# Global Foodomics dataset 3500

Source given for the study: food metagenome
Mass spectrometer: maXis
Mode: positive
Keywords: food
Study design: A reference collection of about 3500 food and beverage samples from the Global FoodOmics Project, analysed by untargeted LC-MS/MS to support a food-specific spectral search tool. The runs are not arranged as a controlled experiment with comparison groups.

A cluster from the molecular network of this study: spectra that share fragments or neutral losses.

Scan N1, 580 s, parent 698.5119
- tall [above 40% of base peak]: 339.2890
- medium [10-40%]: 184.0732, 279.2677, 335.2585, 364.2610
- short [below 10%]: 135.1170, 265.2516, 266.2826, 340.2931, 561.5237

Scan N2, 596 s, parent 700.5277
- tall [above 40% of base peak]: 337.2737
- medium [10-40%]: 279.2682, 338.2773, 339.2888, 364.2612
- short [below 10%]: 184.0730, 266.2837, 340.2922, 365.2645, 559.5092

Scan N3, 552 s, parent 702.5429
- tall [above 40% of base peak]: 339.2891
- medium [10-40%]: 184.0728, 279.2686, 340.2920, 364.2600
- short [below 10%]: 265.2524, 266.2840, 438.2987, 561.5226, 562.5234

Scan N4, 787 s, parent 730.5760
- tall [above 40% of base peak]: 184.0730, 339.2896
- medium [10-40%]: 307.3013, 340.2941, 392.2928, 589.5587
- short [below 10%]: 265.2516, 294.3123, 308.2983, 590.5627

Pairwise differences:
N3 = N1 +H4 (4.0310)
N2 = N1 +H2 (2.0158)
N4 = N3 +C2H4 (28.0331)

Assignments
N1: Ion C39H73NO7P+, likely [M+H]+ of C39H72NO7P; structure open.
N3: The ion is C39H77NO7P+.
N2: The ion is C39H75NO7P+.
N4: The ion is C41H81NO7P+.
